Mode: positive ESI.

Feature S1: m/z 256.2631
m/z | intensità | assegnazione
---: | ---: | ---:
69.0700 | 2 | C5H9+
71.0854 | 3 | C5H11+
74.0602 | 4 | C3H8NO+
83.0857 | 2 | C6H11+
85.1013 | 2 | C6H13+
88.0758 | 16 | C4H10NO+
100.0758 | 1 | C5H10NO+
102.0915 | 10 | C5H12NO+
116.1075 | 3 | C6H14NO+
256.2641 | 100 | C16H34NO+ precursor
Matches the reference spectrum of Palmitamide. Formula C16H33NO, ion [M+H]+, structure CCCCCCCCCCCCCCCC(N)=O. Lipid shorthand: FA 16:0 amide. The spectrum does not place double bonds or branches. Class: Fatty Acyls. Retention 1796 s.

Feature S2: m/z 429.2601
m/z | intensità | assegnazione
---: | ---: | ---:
189.0167 | 24 | C8H6NaO4+
301.1424 | 26 | C16H22NaO4+
315.1187 | 9 | 
317.1365 | 81 | C16H22NaO5+
318.1412 | 14 | 
426.2912 | 35 | 
427.2117 | 8 | 
427.3025 | 17 | 
427.3410 | 11 | 
429.2621 | 100 | C24H38NaO5+ precursor
C24H38NaO5+; most likely C24H38O5 as [M+Na]+. No structure assigned. Class: Benzene and substituted derivatives. (p = 0.96). Retention 1806 s.

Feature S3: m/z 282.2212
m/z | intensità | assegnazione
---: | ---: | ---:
134.0966 | 13 | C9H12N+
135.0998 | 1 | 
210.1284 | 4 | C15H16N+ loss of C5H12
211.1359 | 12 | C15H17N+•
212.1392 | 2 | 
282.2222 | 100 | C20H28N+ precursor
C20H28N+; most likely C20H27N as [M+H]+. No structure assigned. Class: Benzene and substituted derivatives. (p = 0.99). Retention 1818 s.
Candidates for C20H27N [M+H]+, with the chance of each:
- N-phenyl-4-(2,4,4-trimethylpentan-2-yl)aniline, CC(C)(C)CC(C)(C)c1ccc(Nc2ccccc2)cc1 (0.32)
- DBDPA, CC(C)(C)c1ccc(Nc2ccc(C(C)(C)C)cc2)cc1 (0.04)
- other (0.64)

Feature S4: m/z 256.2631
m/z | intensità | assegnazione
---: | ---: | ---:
69.0701 | 2 | C5H9+
71.0856 | 3 | C5H11+
74.0601 | 5 | C3H8NO+
83.0855 | 2 | C6H11+
85.1014 | 2 | C6H13+
88.0758 | 19 | C4H10NO+
102.0916 | 11 | C5H12NO+
116.1072 | 3 | C6H14NO+
130.1227 | 1 | C7H16NO+
256.2640 | 100 | C16H34NO+ precursor
Putatively Palmitamide (C16H33NO, [M+H]+): CCCCCCCCCCCCCCCC(N)=O Lipid shorthand: FA 16:0 amide. Branching and double-bond position are not determined by this spectrum. Compound class: Lipids and lipid-like molecules / Fatty Acyls. Retention 1798 s.

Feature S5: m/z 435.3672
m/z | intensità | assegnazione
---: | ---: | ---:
71.0858 | 42 | C5H11+
73.0650 | 13 | C4H9O+
83.0855 | 11 | C6H11+
85.1010 | 28 | C6H13+
87.0442 | 7 | C4H7O2+
89.0598 | 100 | 
90.0628 | 7 | 
133.0862 | 34 | 
177.1124 | 7 | 
273.1820 | 9 | 
C24H51O6+; most likely C24H50O6 as [M+H]+. No structure assigned. Class: Organooxygen compounds. (p = 0.94). Retention 1818 s.
Candidates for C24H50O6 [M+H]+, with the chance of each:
- CCCCCCCCCCCCCCOCCOCCOCCOCCOCCO (0.30)
- other (0.70)

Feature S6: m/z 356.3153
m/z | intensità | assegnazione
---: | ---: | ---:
62.9890 | 11 | 
71.0852 | 14 | C5H11+
72.0809 | 100 | C4H10N+
73.0840 | 8 | 
77.0058 | 12 | 
85.1013 | 9 | C6H13+
95.0859 | 8 | C7H11+
116.0702 | 14 | C5H10NO2+
118.0864 | 49 | C5H12NO2+
119.0526 | 15 | 
C21H42NO3+; most likely C21H41NO3 as [M+H]+. No structure assigned. Class: Carboxylic acids and derivatives. (p = 0.96). Retention 1767 s.

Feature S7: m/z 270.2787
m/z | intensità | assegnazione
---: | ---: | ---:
57.0699 | 10 | C4H9+
69.0700 | 4 | C5H9+
71.0856 | 77 | C5H11+
72.0882 | 5 | 
74.0602 | 4 | C3H8NO+
81.0693 | 3 | C6H9+
95.0856 | 4 | C7H11+
158.1544 | 42 | C9H20NO+
195.0945 | 4 | 
270.2798 | 100 | C17H36NO+ precursor
C17H36NO+; most likely C17H35NO as [M+H]+. No structure assigned. (p = 0.90). Retention 1809 s.
Candidates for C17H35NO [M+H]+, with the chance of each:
- N,N-bis(2-ethylhexyl)formamide, CCCCC(CC)CN(C=O)CC(CC)CCCC (0.10)
- other (0.90)

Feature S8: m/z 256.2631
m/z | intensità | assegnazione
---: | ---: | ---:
69.0702 | 2 | C5H9+
71.0855 | 3 | C5H11+
74.0600 | 4 | C3H8NO+
81.0695 | 1 | C6H9+
83.0856 | 1 | C6H11+
85.1013 | 1 | C6H13+
88.0757 | 16 | C4H10NO+
102.0917 | 7 | C5H12NO+
116.1072 | 3 | C6H14NO+
256.2642 | 100 | C16H34NO+ precursor
Neutral formula C16H33NO ([M+H]+); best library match Palmitamide, SMILES CCCCCCCCCCCCCCCC(N)=O. Lipid shorthand: FA 16:0 amide. Branching and double-bond position are not determined by this spectrum. Compound class: Fatty Acyls. Retention 1795 s.

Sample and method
Sample origin: Streptomyces
MS platform: maXis
Preparation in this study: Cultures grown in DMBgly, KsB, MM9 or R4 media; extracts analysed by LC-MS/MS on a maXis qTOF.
Run details: medium: R4; strain: DH12
Project: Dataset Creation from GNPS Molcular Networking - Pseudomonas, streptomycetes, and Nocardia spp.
